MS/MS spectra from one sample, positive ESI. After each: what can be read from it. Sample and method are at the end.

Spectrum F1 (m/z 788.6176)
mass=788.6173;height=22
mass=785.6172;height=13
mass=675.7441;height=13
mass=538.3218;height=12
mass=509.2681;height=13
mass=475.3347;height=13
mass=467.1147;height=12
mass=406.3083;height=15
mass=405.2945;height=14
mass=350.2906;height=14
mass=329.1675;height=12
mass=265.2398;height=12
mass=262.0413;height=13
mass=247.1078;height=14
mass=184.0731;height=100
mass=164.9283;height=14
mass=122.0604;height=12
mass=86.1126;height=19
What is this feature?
[M+H]+ of PC 36:1, C44H86NO8P (rule-based lipid annotation). RT 499 s.

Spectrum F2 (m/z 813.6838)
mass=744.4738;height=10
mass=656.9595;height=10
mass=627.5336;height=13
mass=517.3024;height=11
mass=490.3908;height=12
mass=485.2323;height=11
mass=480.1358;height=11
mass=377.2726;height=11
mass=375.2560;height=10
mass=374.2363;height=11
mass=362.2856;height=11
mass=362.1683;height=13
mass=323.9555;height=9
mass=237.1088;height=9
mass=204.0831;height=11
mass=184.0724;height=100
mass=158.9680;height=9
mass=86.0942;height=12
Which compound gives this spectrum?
Lipid: SM 42:2;O2 (C47H93N2O6P, [M+H]+). Only the total of carbons and double bonds is known. RT 508 s.

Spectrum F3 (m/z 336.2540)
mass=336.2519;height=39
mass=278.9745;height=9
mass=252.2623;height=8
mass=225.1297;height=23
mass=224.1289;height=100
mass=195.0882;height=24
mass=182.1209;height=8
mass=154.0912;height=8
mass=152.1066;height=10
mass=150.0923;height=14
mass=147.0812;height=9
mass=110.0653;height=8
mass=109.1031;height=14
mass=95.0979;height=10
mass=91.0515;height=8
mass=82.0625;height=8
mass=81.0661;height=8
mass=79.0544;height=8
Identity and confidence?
Ion formula C20H34NO3+; adduct and structure open. Estimated probability 1.00. RT 510 s.

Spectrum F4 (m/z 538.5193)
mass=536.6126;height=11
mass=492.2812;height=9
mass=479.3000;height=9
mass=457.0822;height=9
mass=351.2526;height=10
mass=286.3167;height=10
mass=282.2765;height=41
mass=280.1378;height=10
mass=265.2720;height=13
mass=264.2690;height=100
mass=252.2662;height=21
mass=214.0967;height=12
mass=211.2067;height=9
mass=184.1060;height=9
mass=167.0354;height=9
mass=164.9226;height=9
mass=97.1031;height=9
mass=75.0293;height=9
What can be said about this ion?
Cer 18:1;O2/16:0, C34H67NO3, [M+H]+; ceramide by its class-specific fragments. RT 511 s.

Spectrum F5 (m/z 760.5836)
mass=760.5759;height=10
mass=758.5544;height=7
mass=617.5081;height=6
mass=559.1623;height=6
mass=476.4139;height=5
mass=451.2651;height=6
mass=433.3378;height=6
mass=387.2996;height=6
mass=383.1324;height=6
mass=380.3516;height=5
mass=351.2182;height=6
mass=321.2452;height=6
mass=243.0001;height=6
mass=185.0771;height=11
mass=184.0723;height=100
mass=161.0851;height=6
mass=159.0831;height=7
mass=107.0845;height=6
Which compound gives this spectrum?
Fragments are those of a phosphatidylcholine. Mass fits PC 34:1, C42H82NO8P, as [M+H]+. RT 535 s.

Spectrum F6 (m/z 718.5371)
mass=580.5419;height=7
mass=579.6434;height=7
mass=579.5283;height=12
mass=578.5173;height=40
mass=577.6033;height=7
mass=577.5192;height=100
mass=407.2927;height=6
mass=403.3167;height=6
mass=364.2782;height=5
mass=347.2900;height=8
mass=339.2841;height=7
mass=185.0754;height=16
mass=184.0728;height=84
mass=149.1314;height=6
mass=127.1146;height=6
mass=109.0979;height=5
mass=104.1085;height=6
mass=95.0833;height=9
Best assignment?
Ion formula C39H77NO8P+; adduct and structure open. Estimated probability 1.00. RT 542 s.

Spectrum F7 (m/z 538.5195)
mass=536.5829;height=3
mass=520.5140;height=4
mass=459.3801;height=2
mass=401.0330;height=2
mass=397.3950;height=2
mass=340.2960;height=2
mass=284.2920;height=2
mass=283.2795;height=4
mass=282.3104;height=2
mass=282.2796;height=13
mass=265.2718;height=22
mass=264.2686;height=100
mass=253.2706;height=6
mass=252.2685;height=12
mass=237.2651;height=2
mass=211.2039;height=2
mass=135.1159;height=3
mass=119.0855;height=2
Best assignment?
Fragments are those of a ceramide. Mass fits Cer 18:1;O2/16:0, C34H67NO3, as [M+H]+. RT 557 s.

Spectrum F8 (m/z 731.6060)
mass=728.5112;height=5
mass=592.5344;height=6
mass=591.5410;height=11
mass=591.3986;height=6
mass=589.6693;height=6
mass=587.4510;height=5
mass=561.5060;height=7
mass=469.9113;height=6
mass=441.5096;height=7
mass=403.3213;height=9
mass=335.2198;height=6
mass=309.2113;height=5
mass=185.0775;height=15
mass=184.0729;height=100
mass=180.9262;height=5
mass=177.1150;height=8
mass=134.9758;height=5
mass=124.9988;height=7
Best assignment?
Fragments are those of a sphingomyelin. Mass fits SM 36:1;O2, C41H83N2O6P, as [M+H]+. RT 563 s.

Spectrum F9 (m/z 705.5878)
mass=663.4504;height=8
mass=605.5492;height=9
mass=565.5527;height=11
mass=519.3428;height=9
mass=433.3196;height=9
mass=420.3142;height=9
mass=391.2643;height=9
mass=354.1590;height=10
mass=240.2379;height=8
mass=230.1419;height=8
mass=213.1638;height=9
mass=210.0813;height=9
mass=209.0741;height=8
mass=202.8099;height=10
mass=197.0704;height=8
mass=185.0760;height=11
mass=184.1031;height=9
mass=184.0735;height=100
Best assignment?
sphingomyelin; SM 34:0;O2; C39H81N2O6P; [M+H]+. RT 574 s.

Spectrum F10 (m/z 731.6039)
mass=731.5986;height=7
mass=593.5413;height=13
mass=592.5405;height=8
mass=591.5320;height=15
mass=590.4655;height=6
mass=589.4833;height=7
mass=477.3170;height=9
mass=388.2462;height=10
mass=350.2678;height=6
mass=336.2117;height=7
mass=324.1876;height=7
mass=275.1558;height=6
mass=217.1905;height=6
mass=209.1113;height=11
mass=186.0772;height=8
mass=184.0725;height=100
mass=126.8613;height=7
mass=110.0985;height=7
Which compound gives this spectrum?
sphingomyelin; SM 36:1;O2; C41H83N2O6P; [M+H]+. RT 598 s.

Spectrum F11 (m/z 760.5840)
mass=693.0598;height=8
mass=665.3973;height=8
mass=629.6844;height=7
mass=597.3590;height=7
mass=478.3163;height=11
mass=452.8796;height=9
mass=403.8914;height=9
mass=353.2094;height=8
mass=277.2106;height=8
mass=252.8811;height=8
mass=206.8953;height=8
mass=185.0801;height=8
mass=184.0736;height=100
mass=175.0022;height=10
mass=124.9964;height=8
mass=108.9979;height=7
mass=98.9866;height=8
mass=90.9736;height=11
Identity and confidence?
[M+H]+ of PC 34:1, C42H82NO8P (rule-based lipid annotation). Only the total of carbons and double bonds is known. RT 796 s.

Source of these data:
Source: Pseudomonas aeruginosa
Mass spectrometer: maXis
Study design: Pseudomonas aeruginosa strains were grown as cultures with or without bicarbonate, and the agar medium was sampled at positions through its depth and width (3D sectioning) for metabolomics. The design compares several strains (PAO1, PA14, and two cystic fibrosis isolates) with and without bicarbonate, along with medium controls.
Sample metadata: strain: PA14; treatment: bicarbonate
Dataset: Bicarbonate and Pseudomonas 3D
Accession: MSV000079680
